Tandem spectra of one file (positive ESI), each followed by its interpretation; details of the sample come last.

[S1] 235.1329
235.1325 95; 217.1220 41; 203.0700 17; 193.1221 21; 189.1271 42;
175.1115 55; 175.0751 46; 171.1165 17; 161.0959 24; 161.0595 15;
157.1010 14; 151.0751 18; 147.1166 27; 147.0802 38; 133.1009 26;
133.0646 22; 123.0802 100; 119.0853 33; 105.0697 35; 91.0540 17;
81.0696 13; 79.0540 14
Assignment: The ion is C14H19O3+. Confidence 1.00. Elutes at 7.2 min.
Assigned peaks: 235.1325 precursor; 217.1220 C14H17O2+ (H2O lost); 193.1221 C12H17O2+ (C2H2O lost); 189.1271 C13H17O+ (CH2O2 lost); 175.1115 C12H15O+ (C2H4O2 lost); 175.0751 C11H11O2+ (C3H8O lost); 171.1165 C13H15+ (CH2O2 + H2O lost); 161.0959 C11H13O+ (C3H6O2 lost); 161.0595 C10H9O2+ (C4H10O lost); 157.1010 C12H13+ (C2H6O3 lost); 151.0751 C9H11O2+ (C5H8O lost); 147.1166 C11H15+ (C3H4O3 lost); 147.0802 C10H11O+ (C4H8O2 lost); 133.1009 C10H13+; 133.0646 C9H9O+; 123.0802 C8H11O+; 119.0853 C9H11+; 105.0697 C8H9+; 91.0540 C7H7+; 81.0696 C6H9+; 79.0540 C6H7+

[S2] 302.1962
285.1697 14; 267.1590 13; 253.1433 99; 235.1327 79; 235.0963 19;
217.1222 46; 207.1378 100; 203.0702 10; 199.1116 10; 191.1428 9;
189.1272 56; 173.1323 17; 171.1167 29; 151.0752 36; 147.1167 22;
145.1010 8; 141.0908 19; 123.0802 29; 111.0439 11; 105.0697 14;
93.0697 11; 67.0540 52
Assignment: The ion is C15H28NO5+. Confidence 1.00. Elutes at 7.2 min.
Assigned peaks: 285.1697 C15H25O5+ (NH3 lost); 267.1590 C15H23O4+ (H2O + NH3 lost); 253.1433 C14H21O4+ (CH7NO lost); 235.1327 C14H19O3+ (CH9NO2 lost); 217.1222 C14H17O2+ (CH11NO3 lost); 207.1378 C13H19O2+ (C2H9NO3 lost); 199.1116 C14H15O+; 191.1428 C13H19O+; 189.1272 C13H17O+; 173.1323 C13H17+; 171.1167 C13H15+; 151.0752 C9H11O2+; 147.1167 C11H15+; 145.1010 C11H13+; 141.0908 C8H13O2+; 123.0802 C8H11O+; 111.0439 C6H7O2+; 105.0697 C8H9+; 93.0697 C7H9+; 67.0540 C5H7+

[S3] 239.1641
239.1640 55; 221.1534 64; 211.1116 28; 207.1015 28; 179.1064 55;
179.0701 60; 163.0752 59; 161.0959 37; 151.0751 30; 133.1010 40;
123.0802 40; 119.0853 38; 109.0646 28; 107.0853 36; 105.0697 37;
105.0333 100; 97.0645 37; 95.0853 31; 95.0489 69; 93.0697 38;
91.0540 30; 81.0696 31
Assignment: The ion is C14H23O3+. Confidence 1.00. Elutes at 7.2 min.
Assigned peaks: 239.1640 precursor; 221.1534 C14H21O2+ (H2O lost); 179.1064 C11H15O2+ (C3H8O lost); 161.0959 C11H13O+ (C3H10O2 lost); 151.0751 C9H11O2+ (C5H12O lost); 133.1010 C10H13+; 123.0802 C8H11O+; 119.0853 C9H11+; 109.0646 C7H9O+; 107.0853 C8H11+; 105.0697 C8H9+; 105.0333 C7H5O+; 97.0645 C6H9O+; 95.0853 C7H11+; 95.0489 C6H7O+; 93.0697 C7H9+; 91.0540 C7H7+; 81.0696 C6H9+

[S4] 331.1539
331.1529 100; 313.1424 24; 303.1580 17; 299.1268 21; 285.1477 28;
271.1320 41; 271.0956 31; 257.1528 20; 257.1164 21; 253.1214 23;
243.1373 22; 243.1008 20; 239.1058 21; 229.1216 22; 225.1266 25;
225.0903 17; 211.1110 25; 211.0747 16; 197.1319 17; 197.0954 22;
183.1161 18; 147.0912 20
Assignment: The ion is C19H23O5+. Possibly formed in the source. Confidence 1.00. Elutes at 7.2 min.
Assigned peaks: 331.1529 precursor; 313.1424 C19H21O4+ (H2O lost); 303.1580 C18H23O4+ (CO lost); 299.1268 C18H19O4+ (CH4O lost); 285.1477 C18H21O3+ (CH2O2 lost); 271.1320 C17H19O3+ (C2H4O2 lost); 271.0956 C16H15O4+ (C3H8O lost); 257.1528 C17H21O2+ (C2H2O3 lost); 257.1164 C16H17O3+ (C3H6O2 lost); 253.1214 C17H17O2+ (C2H6O3 lost); 243.1373 C16H19O2+ (C3H4O3 lost); 243.1008 C15H15O3+ (C4H8O2 lost); 239.1058 C16H15O2+ (C3H8O3 lost); 229.1216 C15H17O2+; 225.1266 C16H17O+; 225.0903 C15H13O2+; 211.1110 C15H15O+; 211.0747 C14H11O2+; 197.1319 C15H17+; 197.0954 C14H13O+; 183.1161 C14H15+

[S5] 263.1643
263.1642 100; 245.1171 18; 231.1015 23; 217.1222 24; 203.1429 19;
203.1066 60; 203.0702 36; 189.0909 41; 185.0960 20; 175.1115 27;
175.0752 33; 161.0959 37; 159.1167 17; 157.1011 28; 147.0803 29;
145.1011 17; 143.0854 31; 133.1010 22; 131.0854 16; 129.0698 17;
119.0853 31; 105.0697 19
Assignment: The ion is C16H23O3+. Confidence 1.00. Elutes at 7.3 min.
Assigned peaks: 263.1642 precursor; 217.1222 C14H17O2+ (C2H6O lost); 203.1429 C14H19O+ (C2H4O2 lost); 203.1066 C13H15O2+ (C3H8O lost); 189.0909 C12H13O2+ (C4H10O lost); 185.0960 C13H13O+ (C3H10O2 lost); 175.1115 C12H15O+ (C4H8O2 lost); 175.0752 C11H11O2+ (C5H12O lost); 161.0959 C11H13O+; 159.1167 C12H15+; 157.1011 C12H13+; 147.0803 C10H11O+; 145.1011 C11H13+; 143.0854 C11H11+; 133.1010 C10H13+; 131.0854 C10H11+; 129.0698 C10H9+; 119.0853 C9H11+; 105.0697 C8H9+

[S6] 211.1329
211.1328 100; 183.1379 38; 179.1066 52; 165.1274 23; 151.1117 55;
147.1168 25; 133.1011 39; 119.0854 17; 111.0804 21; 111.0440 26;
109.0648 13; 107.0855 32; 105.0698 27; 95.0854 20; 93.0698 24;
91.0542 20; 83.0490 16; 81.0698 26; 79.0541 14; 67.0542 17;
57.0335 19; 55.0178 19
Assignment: The ion is C12H19O3+. Confidence 1.00. Elutes at 7.3 min.
Assigned peaks: 211.1328 precursor; 183.1379 C11H19O2+ (CO lost); 179.1066 C11H15O2+ (CH4O lost); 165.1274 C11H17O+ (CH2O2 lost); 151.1117 C10H15O+ (C2H4O2 lost); 147.1168 C11H15+ (CH2O2 + H2O lost); 133.1011 C10H13+ (C2H6O3 lost); 119.0854 C9H11+ (C3H8O3 lost); 111.0804 C7H11O+; 111.0440 C6H7O2+; 109.0648 C7H9O+; 107.0855 C8H11+; 105.0698 C8H9+; 95.0854 C7H11+; 93.0698 C7H9+; 91.0542 C7H7+; 83.0490 C5H7O+; 81.0698 C6H9+; 79.0541 C6H7+; 67.0542 C5H7+; 57.0335 C3H5O+; 55.0178 C3H3O+

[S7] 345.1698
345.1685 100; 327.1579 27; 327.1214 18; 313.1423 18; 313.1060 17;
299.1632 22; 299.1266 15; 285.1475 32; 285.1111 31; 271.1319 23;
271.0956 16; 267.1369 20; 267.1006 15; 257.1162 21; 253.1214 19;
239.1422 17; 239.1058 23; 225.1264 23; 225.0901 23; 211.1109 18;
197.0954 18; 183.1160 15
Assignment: The ion is C20H25O5+. Confidence 1.00. Elutes at 7.3 min.
Assigned peaks: 345.1685 precursor; 327.1579 C20H23O4+ (H2O lost); 313.1423 C19H21O4+ (CH4O lost); 299.1632 C19H23O3+ (CH2O2 lost); 299.1266 C18H19O4+ (C2H6O lost); 285.1475 C18H21O3+ (C2H4O2 lost); 285.1111 C17H17O4+ (C3H8O lost); 271.1319 C17H19O3+ (C3H6O2 lost); 271.0956 C16H15O4+ (C4H10O lost); 267.1369 C18H19O2+ (C2H6O3 lost); 267.1006 C17H15O3+ (C3H10O2 lost); 257.1162 C16H17O3+ (C4H8O2 lost); 253.1214 C17H17O2+ (C3H8O3 lost); 239.1422 C17H19O+; 239.1058 C16H15O2+; 225.1264 C16H17O+; 225.0901 C15H13O2+; 211.1109 C15H15O+; 197.0954 C14H13O+; 183.1160 C14H15+

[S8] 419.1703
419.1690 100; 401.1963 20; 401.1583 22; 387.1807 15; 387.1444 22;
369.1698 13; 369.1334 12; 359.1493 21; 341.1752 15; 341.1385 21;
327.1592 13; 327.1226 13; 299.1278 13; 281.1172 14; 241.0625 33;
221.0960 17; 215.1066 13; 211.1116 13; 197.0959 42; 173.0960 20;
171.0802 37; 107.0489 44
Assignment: The ion is C22H27O8+. Confidence 1.00. Elutes at 7.3 min.
Assigned peaks: 419.1690 precursor; 401.1583 C22H25O7+ (H2O lost); 369.1334 C21H21O6+ (CH6O2 lost); 359.1493 C20H23O6+ (C2H4O2 lost); 341.1752 C21H25O4+ (CH2O4 lost); 341.1385 C20H21O5+ (C2H6O3 lost); 327.1592 C20H23O4+ (C2H4O4 lost); 327.1226 C19H19O5+ (C3H8O3 lost); 299.1278 C18H19O4+; 281.1172 C18H17O3+; 221.0960 C16H13O+; 215.1066 C14H15O2+; 211.1116 C15H15O+; 197.0959 C14H13O+; 173.0960 C12H13O+; 171.0802 C12H11O+; 107.0489 C7H7O+

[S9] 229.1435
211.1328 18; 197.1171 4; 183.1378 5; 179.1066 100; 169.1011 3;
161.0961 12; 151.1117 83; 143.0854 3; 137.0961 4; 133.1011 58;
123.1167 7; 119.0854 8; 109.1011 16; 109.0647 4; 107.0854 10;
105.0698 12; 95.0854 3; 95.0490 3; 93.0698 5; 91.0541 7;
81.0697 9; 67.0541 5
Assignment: The ion is C12H21O4+. Confidence 1.00. Elutes at 7.3 min.
Assigned peaks: 211.1328 C12H19O3+ (H2O lost); 183.1378 C11H19O2+ (CH2O2 lost); 179.1066 C11H15O2+ (CH6O2 lost); 161.0961 C11H13O+ (CH8O3 lost); 151.1117 C10H15O+ (C2H6O3 lost); 137.0961 C9H13O+ (C3H8O3 lost); 133.1011 C10H13+ (C2H8O4 lost); 123.1167 C9H15+; 119.0854 C9H11+; 109.1011 C8H13+; 109.0647 C7H9O+; 107.0854 C8H11+; 105.0698 C8H9+; 93.0698 C7H9+; 91.0541 C7H7+; 81.0697 C6H9+; 67.0541 C5H7+

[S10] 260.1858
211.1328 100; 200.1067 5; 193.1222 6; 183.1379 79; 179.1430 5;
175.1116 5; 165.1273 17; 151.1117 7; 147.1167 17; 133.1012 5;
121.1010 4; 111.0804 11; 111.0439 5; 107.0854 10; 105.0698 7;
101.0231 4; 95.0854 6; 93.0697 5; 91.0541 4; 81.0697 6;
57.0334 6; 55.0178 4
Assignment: The ion is C13H26NO4+. Confidence 1.00. Elutes at 7.3 min.
Assigned peaks: 211.1328 C12H19O3+ (CH7NO lost); 193.1222 C12H17O2+ (CH9NO2 lost); 183.1379 C11H19O2+ (C2H7NO2 lost); 179.1430 C12H19O+ (CH7NO3 lost); 175.1116 C12H15O+ (CH11NO3 lost); 165.1273 C11H17O+ (C2H9NO3 lost); 151.1117 C10H15O+; 147.1167 C11H15+; 133.1012 C10H13+; 121.1010 C9H13+; 111.0804 C7H11O+; 111.0439 C6H7O2+; 107.0854 C8H11+; 105.0698 C8H9+; 95.0854 C7H11+; 93.0697 C7H9+; 91.0541 C7H7+; 81.0697 C6H9+; 57.0334 C3H5O+; 55.0178 C3H3O+

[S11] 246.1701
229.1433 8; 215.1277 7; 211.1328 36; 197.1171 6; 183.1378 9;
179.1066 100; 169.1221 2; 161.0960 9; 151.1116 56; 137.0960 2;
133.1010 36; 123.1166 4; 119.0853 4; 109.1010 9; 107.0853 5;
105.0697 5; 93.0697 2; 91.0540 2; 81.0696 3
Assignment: The ion is C12H24NO4+. Confidence 1.00. Elutes at 7.3 min.
Assigned peaks: 229.1433 C12H21O4+ (NH3 lost); 215.1277 C11H19O4+ (CH5N lost); 211.1328 C12H19O3+ (H2O + NH3 lost); 197.1171 C11H17O3+ (CH7NO lost); 183.1378 C11H19O2+ (CH5NO2 lost); 179.1066 C11H15O2+ (CH9NO2 lost); 161.0960 C11H13O+ (CH11NO3 lost); 151.1116 C10H15O+ (C2H9NO3 lost); 133.1010 C10H13+; 109.1010 C8H13+; 107.0853 C8H11+; 105.0697 C8H9+

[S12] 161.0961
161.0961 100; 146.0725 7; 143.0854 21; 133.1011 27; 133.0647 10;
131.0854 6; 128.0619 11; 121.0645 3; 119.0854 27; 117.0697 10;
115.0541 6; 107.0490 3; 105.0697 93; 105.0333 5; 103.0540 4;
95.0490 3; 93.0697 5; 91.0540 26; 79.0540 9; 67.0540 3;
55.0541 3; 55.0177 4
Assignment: The ion is C11H13O+. Confidence 1.00. Elutes at 7.3 min.
Assigned peaks: 161.0961 precursor; 143.0854 C11H11+ (H2O lost); 133.1011 C10H13+ (CO lost); 133.0647 C9H9O+ (C2H4 lost); 131.0854 C10H11+ (CH2O lost); 128.0619 C10H8+•; 119.0854 C9H11+ (C2H2O lost); 117.0697 C9H9+ (C2H4O lost); 115.0541 C9H7+ (C2H6O lost); 105.0697 C8H9+ (C3H4O lost); 105.0333 C7H5O+ (C4H8 lost); 103.0540 C8H7+ (C3H6O lost); 93.0697 C7H9+ (C4H4O lost); 91.0540 C7H7+ (C4H6O lost); 79.0540 C6H7+ (C5H6O lost); 55.0177 C3H3O+

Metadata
Instrument: Orbitrap Fusion Lumos
Study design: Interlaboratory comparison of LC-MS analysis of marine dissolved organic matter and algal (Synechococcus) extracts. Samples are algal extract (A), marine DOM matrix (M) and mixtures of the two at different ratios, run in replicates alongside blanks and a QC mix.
Preparation in this study: Solid-phase extracted (PPL) marine DOM and algal extracts, reversed-phase LC-MS/MS in positive mode on Orbitrap Fusion Lumos.
Run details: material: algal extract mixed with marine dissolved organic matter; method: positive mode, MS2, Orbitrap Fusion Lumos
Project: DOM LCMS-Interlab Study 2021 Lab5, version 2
